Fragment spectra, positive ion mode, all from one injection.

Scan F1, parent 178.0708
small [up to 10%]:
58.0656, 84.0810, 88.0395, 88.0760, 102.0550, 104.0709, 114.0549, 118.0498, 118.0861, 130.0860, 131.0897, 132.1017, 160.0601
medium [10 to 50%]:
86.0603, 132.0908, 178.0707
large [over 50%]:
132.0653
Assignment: C6H12NO5+; most likely C6H11NO5 as [M+H]+. No structure assigned. Class: Carboxylic acids and derivatives. tR 1.0 min.
Peaks:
m/z 178.0707 precursor
m/z 160.0601 C6H10NO4+
m/z 132.0653 C5H10NO3+
m/z 114.0549 C5H8NO2+
m/z 102.0550 C4H8NO2+
m/z 88.0395 C3H6NO2+
m/z 86.0603 C4H8NO+
Candidates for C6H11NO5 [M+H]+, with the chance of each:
2-(carboxymethylamino)-3-hydroxybutanoic acid, CC(O)C(NCC(=O)O)C(=O)O: 35%
CNC(CC(O)C(=O)O)C(=O)O (in silico): 6%
something else: 59%

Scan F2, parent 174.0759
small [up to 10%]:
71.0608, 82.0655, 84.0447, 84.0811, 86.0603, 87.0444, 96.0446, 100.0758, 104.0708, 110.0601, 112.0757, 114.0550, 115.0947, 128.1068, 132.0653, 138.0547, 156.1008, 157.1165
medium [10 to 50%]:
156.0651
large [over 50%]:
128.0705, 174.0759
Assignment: Composition C7H12NO4+; not identified further. Class: Carboxylic acids and derivatives. tR 1.0 min.
Peaks:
m/z 174.0759 precursor
m/z 156.0651 C7H10NO3+
m/z 138.0547 C7H8NO2+
m/z 128.0705 C6H10NO2+
m/z 114.0550 C5H8NO2+
m/z 110.0601 C6H8NO+
m/z 84.0447 C4H6NO+

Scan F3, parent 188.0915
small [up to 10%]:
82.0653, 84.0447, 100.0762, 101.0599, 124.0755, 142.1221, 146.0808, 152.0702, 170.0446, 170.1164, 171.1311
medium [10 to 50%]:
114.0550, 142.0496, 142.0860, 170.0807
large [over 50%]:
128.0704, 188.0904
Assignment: C8H14NO4+; most likely C8H13NO4 as [M+H]+. No structure assigned. Class: Carboxylic acids and derivatives. tR 1.0 min.
Peaks:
m/z 188.0904 precursor
m/z 170.0807 C8H12NO3+
m/z 146.0808 C6H12NO3+
m/z 142.0860 C7H12NO2+
m/z 142.0496 C6H8NO3+
m/z 128.0704 C6H10NO2+
m/z 114.0550 C5H8NO2+
m/z 84.0447 C4H6NO+
Candidates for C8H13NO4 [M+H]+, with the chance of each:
1-(2-carboxyethyl)pyrrolidine-2-carboxylic acid, O=C(O)CCN1CCCC1C(=O)O: 50%
something else: 50%

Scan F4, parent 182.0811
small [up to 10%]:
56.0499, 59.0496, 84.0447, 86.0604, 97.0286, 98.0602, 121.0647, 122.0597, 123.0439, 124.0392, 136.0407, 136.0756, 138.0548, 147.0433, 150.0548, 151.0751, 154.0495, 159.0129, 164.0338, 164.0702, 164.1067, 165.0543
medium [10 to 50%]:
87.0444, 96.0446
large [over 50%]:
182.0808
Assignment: Composition C9H12NO3+; not identified further. tR 1.0 min.
Peaks:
m/z 182.0808 precursor
m/z 165.0543 C9H9O3+
m/z 164.0702 C9H10NO2+
m/z 154.0495 C7H8NO3+
m/z 138.0548 C7H8NO2+
m/z 136.0756 C8H10NO+
m/z 124.0392 C6H6NO2+
m/z 123.0439 C7H7O2+
m/z 121.0647 C8H9O+
m/z 98.0602 C5H8NO+
m/z 96.0446 C5H6NO+
m/z 87.0444 C4H7O2+
m/z 86.0604 C4H8NO+

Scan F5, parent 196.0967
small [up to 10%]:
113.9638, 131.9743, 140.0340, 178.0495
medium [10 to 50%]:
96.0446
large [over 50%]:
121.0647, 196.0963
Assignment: Composition C10H14NO3+; not identified further. tR 1.0 min.
Peaks:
m/z 196.0963 precursor
m/z 121.0647 C8H9O+
m/z 96.0446 C5H6NO+

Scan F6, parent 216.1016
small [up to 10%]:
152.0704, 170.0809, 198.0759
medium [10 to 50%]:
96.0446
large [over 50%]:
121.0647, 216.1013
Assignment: C13H14NO2+; most likely C13H13NO2 as [M+H]+. No structure assigned. tR 1.1 min.
Peaks:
m/z 216.1013 precursor
m/z 121.0647 C8H9O+
m/z 96.0446 C5H6NO+

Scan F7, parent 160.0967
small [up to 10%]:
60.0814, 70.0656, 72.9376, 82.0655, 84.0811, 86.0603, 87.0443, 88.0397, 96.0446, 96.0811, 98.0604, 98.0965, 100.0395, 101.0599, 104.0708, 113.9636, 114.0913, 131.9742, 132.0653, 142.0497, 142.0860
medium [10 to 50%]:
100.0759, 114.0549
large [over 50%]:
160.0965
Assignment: C7H14NO3+; most likely C7H13NO3 as [M+H]+. No structure assigned. tR 1.1 min.
Peaks:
m/z 160.0965 precursor
m/z 142.0860 C7H12NO2+
m/z 114.0913 C6H12NO+
m/z 114.0549 C5H8NO2+
m/z 104.0708 C4H10NO2+
m/z 101.0599 C5H9O2+
m/z 100.0759 C5H10NO+
m/z 100.0395 C4H6NO2+
m/z 98.0965 C6H12N+
m/z 96.0446 C5H6NO+
m/z 88.0397 C3H6NO2+
m/z 86.0603 C4H8NO+
m/z 84.0811 C5H10N+
m/z 82.0655 C5H8N+
m/z 70.0656 C4H8N+
m/z 60.0814 C3H10N+

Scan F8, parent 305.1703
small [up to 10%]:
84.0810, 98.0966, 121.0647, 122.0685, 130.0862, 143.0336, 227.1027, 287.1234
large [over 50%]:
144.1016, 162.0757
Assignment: Level 4: C13H24N2O6 | [M+H]+. tR 1.1 min.
Peaks:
m/z 162.0757 C6H12NO4+
m/z 144.1016 C7H14NO2+

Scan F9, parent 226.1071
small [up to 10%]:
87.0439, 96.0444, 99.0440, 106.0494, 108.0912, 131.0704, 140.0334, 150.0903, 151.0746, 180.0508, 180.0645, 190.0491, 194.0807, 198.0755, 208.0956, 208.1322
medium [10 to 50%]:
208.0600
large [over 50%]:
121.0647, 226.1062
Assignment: Composition C11H16NO4+; not identified further. tR 1.3 min.
Peaks:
m/z 226.1062 precursor
m/z 180.0645 C9H10NO3+
m/z 151.0746 C9H11O2+
m/z 140.0334 C6H6NO3+
m/z 121.0647 C8H9O+

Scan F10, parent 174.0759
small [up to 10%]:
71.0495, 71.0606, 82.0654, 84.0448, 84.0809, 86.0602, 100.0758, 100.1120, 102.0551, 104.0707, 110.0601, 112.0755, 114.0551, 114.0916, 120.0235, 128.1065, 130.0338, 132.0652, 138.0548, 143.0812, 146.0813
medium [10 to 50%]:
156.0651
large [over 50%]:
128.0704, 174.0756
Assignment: Composition C7H12NO4+; not identified further. tR 1.3 min.
Peaks:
m/z 174.0756 precursor
m/z 156.0651 C7H10NO3+
m/z 138.0548 C7H8NO2+
m/z 128.0704 C6H10NO2+
m/z 114.0551 C5H8NO2+
m/z 110.0601 C6H8NO+
m/z 104.0707 C4H10NO2+
m/z 100.0758 C5H10NO+
m/z 84.0448 C4H6NO+

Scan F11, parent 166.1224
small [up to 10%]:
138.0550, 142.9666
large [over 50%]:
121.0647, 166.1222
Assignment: Composition C10H16NO+; not identified further. tR 1.4 min.
Peaks:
m/z 166.1222 precursor
m/z 121.0647 C8H9O+

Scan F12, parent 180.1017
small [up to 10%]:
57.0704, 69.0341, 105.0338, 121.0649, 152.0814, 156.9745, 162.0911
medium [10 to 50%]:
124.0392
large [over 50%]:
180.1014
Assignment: C10H14NO2+; most likely C10H13NO2 as [M+H]+. No structure assigned. tR 1.4 min.
Peaks:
m/z 180.1014 precursor
m/z 124.0392 C6H6NO2+
m/z 57.0704 C4H9+
Candidates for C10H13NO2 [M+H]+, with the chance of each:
2-methylpropyl pyridine-2-carboxylate, CC(C)COC(=O)c1ccccn1: 34%
Butyl pyridine-2-carboxylate, CCCCOC(=O)c1ccccn1: 6%
1-butylpyridin-1-ium-3-carboxylate, CCCC[n+]1cccc(C(=O)[O-])c1: 5%
something else: 55%

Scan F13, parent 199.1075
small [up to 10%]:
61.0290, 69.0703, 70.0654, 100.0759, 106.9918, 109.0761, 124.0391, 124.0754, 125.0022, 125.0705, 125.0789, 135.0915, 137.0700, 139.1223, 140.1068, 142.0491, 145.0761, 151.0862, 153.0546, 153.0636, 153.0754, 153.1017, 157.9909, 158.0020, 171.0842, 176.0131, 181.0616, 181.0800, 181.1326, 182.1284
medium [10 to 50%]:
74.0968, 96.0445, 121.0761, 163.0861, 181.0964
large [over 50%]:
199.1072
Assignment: C9H15N2O3+; most likely C9H14N2O3 as [M+H]+. No structure assigned. tR 1.4 min.
Peaks:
m/z 199.1072 precursor
m/z 181.0964 C9H13N2O2+
m/z 163.0861 C9H11N2O+
m/z 153.1017 C8H13N2O+
m/z 151.0862 C8H11N2O+
m/z 142.0491 C6H8NO3+
m/z 140.1068 C8H14NO+
m/z 137.0700 C7H9N2O+
m/z 135.0915 C8H11N2+
m/z 125.0705 C6H9N2O+
m/z 124.0754 C7H10NO+
m/z 124.0391 C6H6NO2+
m/z 121.0761 C7H9N2+
m/z 100.0759 C5H10NO+
m/z 96.0445 C5H6NO+
m/z 74.0968 C4H12N+
m/z 70.0654 C4H8N+
Candidates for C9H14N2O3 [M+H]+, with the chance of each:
2-Methyl-3-(2',3',4'-trihydroxybutyl)pyrazine, Cc1nccnc1CC(O)C(O)CO: 12%
something else: 88%

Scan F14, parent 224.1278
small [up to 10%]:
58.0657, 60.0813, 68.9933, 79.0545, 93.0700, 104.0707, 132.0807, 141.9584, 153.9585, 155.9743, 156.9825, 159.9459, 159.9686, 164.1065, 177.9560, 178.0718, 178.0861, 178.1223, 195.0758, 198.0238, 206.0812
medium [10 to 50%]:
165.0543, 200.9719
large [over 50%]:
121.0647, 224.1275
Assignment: Composition C12H18NO3+; not identified further. tR 1.4 min.
Peaks:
m/z 224.1275 precursor
m/z 178.0861 C10H12NO2+
m/z 165.0543 C9H9O3+
m/z 121.0647 C8H9O+
m/z 104.0707 C4H10NO2+
m/z 93.0700 C7H9+
m/z 60.0813 C3H10N+
m/z 58.0657 C3H8N+

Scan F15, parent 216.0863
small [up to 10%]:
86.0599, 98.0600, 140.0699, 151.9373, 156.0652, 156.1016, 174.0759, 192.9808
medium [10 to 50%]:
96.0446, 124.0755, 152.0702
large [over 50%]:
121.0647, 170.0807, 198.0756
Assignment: C9H14NO5+; most likely C9H13NO5 as [M+H]+. No structure assigned. Class: Carboxylic acids and derivatives. tR 1.5 min.
Peaks:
m/z 198.0756 C9H12NO4+
m/z 170.0807 C8H12NO3+
m/z 156.0652 C7H10NO3+
m/z 152.0702 C8H10NO2+
m/z 124.0755 C7H10NO+
m/z 121.0647 C8H9O+
m/z 96.0446 C5H6NO+

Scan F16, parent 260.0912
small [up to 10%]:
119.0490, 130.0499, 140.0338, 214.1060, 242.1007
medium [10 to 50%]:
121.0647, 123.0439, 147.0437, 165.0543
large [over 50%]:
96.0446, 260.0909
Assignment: C14H14NO4+; most likely C14H14NO4 as [M]+. No structure assigned. tR 1.5 min.
Peaks:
m/z 260.0909 precursor
m/z 165.0543 C9H9O3+
m/z 147.0437 C9H7O2+
m/z 123.0439 C7H7O2+
m/z 121.0647 C8H9O+
m/z 119.0490 C8H7O+
m/z 96.0446 C5H6NO+
Candidates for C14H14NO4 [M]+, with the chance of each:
O=C(O)C(Cc1ccc(O)cc1)[n+]1cccc(O)c1 (in silico): 22%
something else: 78%

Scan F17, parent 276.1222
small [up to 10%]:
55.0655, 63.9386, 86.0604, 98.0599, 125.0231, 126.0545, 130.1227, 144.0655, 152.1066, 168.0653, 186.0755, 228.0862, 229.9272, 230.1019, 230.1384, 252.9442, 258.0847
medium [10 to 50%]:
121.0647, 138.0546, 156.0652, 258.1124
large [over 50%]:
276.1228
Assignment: Tentative composition C15H18NO4+. tR 1.5 min.
Peaks:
m/z 276.1228 precursor
m/z 258.1124 C15H16NO3+
m/z 168.0653 C8H10NO3+
m/z 156.0652 C7H10NO3+
m/z 152.1066 C9H14NO+
m/z 144.0655 C6H10NO3+
m/z 138.0546 C7H8NO2+
m/z 125.0231 C6H5O3+
m/z 121.0647 C8H9O+

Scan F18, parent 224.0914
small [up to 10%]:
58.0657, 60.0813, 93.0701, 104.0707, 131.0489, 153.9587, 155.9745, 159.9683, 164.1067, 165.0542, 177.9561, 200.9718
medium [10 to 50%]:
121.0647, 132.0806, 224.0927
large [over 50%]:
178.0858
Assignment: C11H14NO4+; most likely C11H13NO4 as [M+H]+. No structure assigned. Class: Carboxylic acids and derivatives. tR 1.5 min.
Peaks:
m/z 224.0927 precursor
m/z 178.0858 C10H12NO2+
m/z 165.0542 C9H9O3+
m/z 132.0806 C9H10N+
m/z 121.0647 C8H9O+
Candidates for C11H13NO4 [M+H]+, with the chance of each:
2-(carboxymethylamino)-3-phenylpropanoic acid, O=C(O)CNC(Cc1ccccc1)C(=O)O: 34%
something else: 66%

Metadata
Organism: Solanum caavurana
Acquired on: Q Exactive Plus
Preparation in this study: Herbarium plant material extracted; LC-MS/MS on Q Exactive Plus in positive mode.
Material: herbarium plant specimen
Method: positive mode, Q Exactive Plus
Project: RFA Herbarium Solanum samples 2018
